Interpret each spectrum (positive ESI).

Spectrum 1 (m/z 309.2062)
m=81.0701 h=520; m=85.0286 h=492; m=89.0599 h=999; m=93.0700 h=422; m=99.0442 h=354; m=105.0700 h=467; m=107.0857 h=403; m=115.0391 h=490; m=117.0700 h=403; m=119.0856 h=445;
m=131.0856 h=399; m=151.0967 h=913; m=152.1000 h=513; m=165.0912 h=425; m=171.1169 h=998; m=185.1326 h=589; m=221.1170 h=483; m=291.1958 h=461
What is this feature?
The ion is C18H29O4+. Elutes at 10.2 min.
Assigned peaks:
  81.0701: C6H9+
  85.0286: C4H5O2+
  93.0700: C7H9+
  99.0442: C5H7O2+
  105.0700: C8H9+
  107.0857: C8H11+
  115.0391: C5H7O3+
  117.0700: C9H9+
  119.0856: C9H11+
  131.0856: C10H11+
  151.0967: C6H15O4+
  165.0912: C10H13O2+
  221.1170: C13H17O3+
  291.1958: C18H27O3+

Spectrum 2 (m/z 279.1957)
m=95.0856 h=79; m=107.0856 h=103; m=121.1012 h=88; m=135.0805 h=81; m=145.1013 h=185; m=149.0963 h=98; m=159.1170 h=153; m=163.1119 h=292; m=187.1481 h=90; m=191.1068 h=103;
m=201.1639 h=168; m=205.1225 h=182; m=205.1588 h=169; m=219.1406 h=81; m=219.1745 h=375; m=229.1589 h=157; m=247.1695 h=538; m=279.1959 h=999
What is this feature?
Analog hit: Methyl jasmonate | CCC=CCC1C(=O)CCC1CC(=O)OC | [M+H]+ | delta +54.0470 | +C4H6. 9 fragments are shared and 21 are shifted. Ion C17H27O3+, neutral C17H26O3. The formula is firmer than the structure. Elutes at 10.1 min.
Assigned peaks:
  95.0856: C7H11+
  107.0856: C8H11+
  121.1012: C9H13+
  145.1013: C11H13+
  149.0963: C10H13O+
  159.1170: C12H15+
  163.1119: C11H15O+
  187.1481: C14H19+
  191.1068: C12H15O2+
  201.1639: C15H21+
  205.1225: C13H17O2+
  205.1588: C14H21O+
  219.1745: C15H23O+
  229.1589: C16H21O+
  247.1695: C16H23O2+
  279.1959: C17H27O3+ (precursor)

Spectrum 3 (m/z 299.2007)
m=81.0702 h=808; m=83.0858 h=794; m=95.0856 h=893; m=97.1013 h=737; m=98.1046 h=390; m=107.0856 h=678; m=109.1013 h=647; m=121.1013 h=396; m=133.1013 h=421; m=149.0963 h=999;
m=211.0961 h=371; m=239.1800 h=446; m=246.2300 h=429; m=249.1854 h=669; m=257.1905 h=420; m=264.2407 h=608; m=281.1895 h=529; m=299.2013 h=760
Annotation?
The ion is C20H27O2+. Elutes at 10.3 min.
Assigned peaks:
  81.0702: C6H9+
  83.0858: C6H11+
  95.0856: C7H11+
  97.1013: C7H13+
  107.0856: C8H11+
  109.1013: C8H13+
  121.1013: C9H13+
  133.1013: C10H13+
  149.0963: C10H13O+
  239.1800: C18H23+
  249.1854: C16H25O2+
  257.1905: C18H25O+
  281.1895: C20H25O+
  299.2013: C20H27O2+ (precursor)

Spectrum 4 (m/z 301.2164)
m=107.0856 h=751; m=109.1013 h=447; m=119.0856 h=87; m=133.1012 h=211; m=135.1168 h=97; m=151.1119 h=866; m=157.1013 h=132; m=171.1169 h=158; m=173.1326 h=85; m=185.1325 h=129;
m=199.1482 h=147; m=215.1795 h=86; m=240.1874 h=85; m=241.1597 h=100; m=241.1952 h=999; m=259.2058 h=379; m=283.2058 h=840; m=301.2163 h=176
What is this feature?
The ion is C20H29O2+. Elutes at 10.3 min.
Assigned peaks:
  107.0856: C8H11+
  109.1013: C8H13+
  119.0856: C9H11+
  133.1012: C10H13+
  135.1168: C10H15+
  151.1119: C10H15O+
  157.1013: C12H13+
  171.1169: C13H15+
  173.1326: C13H17+
  185.1325: C14H17+
  199.1482: C15H19+
  215.1795: C16H23+
  241.1597: C17H21O+
  241.1952: C18H25+
  259.2058: C18H27O+
  283.2058: C20H27O+
  301.2163: C20H29O2+ (precursor)

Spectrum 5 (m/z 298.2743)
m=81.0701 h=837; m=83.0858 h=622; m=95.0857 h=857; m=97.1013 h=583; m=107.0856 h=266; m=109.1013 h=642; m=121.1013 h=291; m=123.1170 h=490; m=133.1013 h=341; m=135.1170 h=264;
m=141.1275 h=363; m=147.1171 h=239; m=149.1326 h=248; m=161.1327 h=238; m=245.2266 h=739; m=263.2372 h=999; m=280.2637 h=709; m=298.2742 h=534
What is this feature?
The ion is C18H36NO2+. Likely class: Fatty Acyls. Elutes at 10.4 min.
Assigned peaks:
  81.0701: C6H9+
  83.0858: C6H11+
  95.0857: C7H11+
  97.1013: C7H13+
  107.0856: C8H11+
  109.1013: C8H13+
  121.1013: C9H13+
  123.1170: C9H15+
  133.1013: C10H13+
  135.1170: C10H15+
  141.1275: C9H17O+
  147.1171: C11H15+
  149.1326: C11H17+
  161.1327: C12H17+
  245.2266: C18H29+
  263.2372: C18H31O+
  280.2637: C18H34NO+
  298.2742: C18H36NO2+ (precursor)

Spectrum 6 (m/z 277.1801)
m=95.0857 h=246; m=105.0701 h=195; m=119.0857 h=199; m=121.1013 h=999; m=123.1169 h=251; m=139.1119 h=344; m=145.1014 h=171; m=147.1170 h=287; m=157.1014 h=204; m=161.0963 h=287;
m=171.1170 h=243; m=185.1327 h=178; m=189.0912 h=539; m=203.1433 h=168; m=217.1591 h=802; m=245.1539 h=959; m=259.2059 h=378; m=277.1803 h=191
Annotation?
The ion is C17H25O3+. Elutes at 10.2 min.
Assigned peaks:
  95.0857: C7H11+
  105.0701: C8H9+
  119.0857: C9H11+
  121.1013: C9H13+
  123.1169: C9H15+
  139.1119: C9H15O+
  145.1014: C11H13+
  147.1170: C11H15+
  157.1014: C12H13+
  161.0963: C11H13O+
  171.1170: C13H15+
  185.1327: C14H17+
  189.0912: C12H13O2+
  203.1433: C14H19O+
  217.1591: C15H21O+
  245.1539: C16H21O2+
  277.1803: C17H25O3+ (precursor)

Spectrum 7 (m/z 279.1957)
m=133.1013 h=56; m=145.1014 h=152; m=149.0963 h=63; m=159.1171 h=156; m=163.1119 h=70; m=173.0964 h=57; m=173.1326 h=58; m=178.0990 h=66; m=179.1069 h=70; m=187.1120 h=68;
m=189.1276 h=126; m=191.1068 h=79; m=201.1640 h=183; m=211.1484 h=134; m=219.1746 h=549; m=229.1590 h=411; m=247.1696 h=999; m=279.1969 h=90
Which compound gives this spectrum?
The ion is C17H27O3+. Elutes at 10.2 min.
Assigned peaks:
  133.1013: C10H13+
  145.1014: C11H13+
  149.0963: C10H13O+
  159.1171: C12H15+
  163.1119: C11H15O+
  173.1326: C13H17+
  179.1069: C11H15O2+
  189.1276: C13H17O+
  191.1068: C12H15O2+
  201.1640: C15H21+
  211.1484: C16H19+
  219.1746: C15H23O+
  229.1590: C16H21O+
  247.1696: C16H23O2+
  279.1969: C17H27O3+ (precursor)

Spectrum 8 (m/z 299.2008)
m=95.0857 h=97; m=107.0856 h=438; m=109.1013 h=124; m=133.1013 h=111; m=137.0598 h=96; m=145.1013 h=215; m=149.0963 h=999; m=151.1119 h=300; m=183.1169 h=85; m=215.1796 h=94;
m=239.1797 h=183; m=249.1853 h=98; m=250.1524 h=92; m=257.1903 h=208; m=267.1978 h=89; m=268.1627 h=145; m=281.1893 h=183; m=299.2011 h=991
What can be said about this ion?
The ion is C20H27O2+. Elutes at 10.1 min.
Assigned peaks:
  95.0857: C7H11+
  107.0856: C8H11+
  109.1013: C8H13+
  133.1013: C10H13+
  137.0598: C8H9O2+
  145.1013: C11H13+
  149.0963: C10H13O+
  151.1119: C10H15O+
  183.1169: C14H15+
  215.1796: C16H23+
  239.1797: C18H23+
  249.1853: C16H25O2+
  257.1903: C18H25O+
  281.1893: C20H25O+
  299.2011: C20H27O2+ (precursor)

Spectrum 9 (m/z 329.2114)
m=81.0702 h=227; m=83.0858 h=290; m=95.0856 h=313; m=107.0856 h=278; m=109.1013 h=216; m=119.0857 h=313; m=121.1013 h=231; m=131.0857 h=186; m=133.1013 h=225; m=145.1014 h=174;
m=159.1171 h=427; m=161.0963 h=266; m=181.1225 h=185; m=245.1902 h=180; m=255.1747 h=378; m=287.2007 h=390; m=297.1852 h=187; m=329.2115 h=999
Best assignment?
The ion is C21H29O3+. Elutes at 10.3 min.
Assigned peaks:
  81.0702: C6H9+
  83.0858: C6H11+
  95.0856: C7H11+
  107.0856: C8H11+
  109.1013: C8H13+
  119.0857: C9H11+
  121.1013: C9H13+
  131.0857: C10H11+
  133.1013: C10H13+
  145.1014: C11H13+
  159.1171: C12H15+
  161.0963: C11H13O+
  181.1225: C11H17O2+
  245.1902: C17H25O+
  255.1747: C18H23O+
  287.2007: C19H27O2+
  297.1852: C20H25O2+
  329.2115: C21H29O3+ (precursor)

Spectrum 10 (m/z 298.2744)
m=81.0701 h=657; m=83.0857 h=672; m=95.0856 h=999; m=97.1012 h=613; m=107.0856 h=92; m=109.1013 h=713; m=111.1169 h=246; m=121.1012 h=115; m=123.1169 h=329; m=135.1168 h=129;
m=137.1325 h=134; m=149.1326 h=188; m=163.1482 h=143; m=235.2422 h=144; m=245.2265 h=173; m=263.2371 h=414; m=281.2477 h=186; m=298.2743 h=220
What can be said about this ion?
The ion is C18H36NO2+. Likely class: Fatty Acyls. Elutes at 10.2 min.
Assigned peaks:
  81.0701: C6H9+
  83.0857: C6H11+
  95.0856: C7H11+
  97.1012: C7H13+
  107.0856: C8H11+
  109.1013: C8H13+
  111.1169: C8H15+
  121.1012: C9H13+
  123.1169: C9H15+
  135.1168: C10H15+
  137.1325: C10H17+
  149.1326: C11H17+
  163.1482: C12H19+
  235.2422: C17H31+
  245.2265: C18H29+
  263.2371: C18H31O+
  281.2477: C18H33O2+
  298.2743: C18H36NO2+ (precursor)

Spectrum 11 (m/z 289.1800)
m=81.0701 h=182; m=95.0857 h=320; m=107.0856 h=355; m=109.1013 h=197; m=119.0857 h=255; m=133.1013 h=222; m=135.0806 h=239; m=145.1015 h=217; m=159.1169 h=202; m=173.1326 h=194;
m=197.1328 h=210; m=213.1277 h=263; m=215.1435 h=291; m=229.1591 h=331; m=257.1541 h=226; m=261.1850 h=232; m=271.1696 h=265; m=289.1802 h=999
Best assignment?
The ion is C18H25O3+. Elutes at 10.2 min.
Assigned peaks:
  81.0701: C6H9+
  95.0857: C7H11+
  107.0856: C8H11+
  109.1013: C8H13+
  119.0857: C9H11+
  133.1013: C10H13+
  135.0806: C9H11O+
  145.1015: C11H13+
  159.1169: C12H15+
  173.1326: C13H17+
  197.1328: C15H17+
  213.1277: C15H17O+
  215.1435: C15H19O+
  229.1591: C16H21O+
  257.1541: C17H21O2+
  261.1850: C17H25O2+
  271.1696: C18H23O2+
  289.1802: C18H25O3+ (precursor)

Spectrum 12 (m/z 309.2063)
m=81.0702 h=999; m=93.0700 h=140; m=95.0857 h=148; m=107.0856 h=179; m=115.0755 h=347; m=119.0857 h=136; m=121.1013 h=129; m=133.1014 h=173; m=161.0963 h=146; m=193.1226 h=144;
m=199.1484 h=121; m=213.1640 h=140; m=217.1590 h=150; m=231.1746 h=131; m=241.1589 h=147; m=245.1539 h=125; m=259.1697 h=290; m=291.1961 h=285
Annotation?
The ion is C18H29O4+. Elutes at 10.0 min.
Assigned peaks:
  81.0702: C6H9+
  93.0700: C7H9+
  95.0857: C7H11+
  107.0856: C8H11+
  115.0755: C6H11O2+
  119.0857: C9H11+
  121.1013: C9H13+
  133.1014: C10H13+
  161.0963: C11H13O+
  193.1226: C12H17O2+
  199.1484: C15H19+
  213.1640: C16H21+
  217.1590: C15H21O+
  231.1746: C16H23O+
  241.1589: C17H21O+
  245.1539: C16H21O2+
  259.1697: C17H23O2+
  291.1961: C18H27O3+

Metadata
Source given for the study: Ocean Environmental Samples
Mass spectrometer: Q Exactive
Method: Q Exactive
Dataset: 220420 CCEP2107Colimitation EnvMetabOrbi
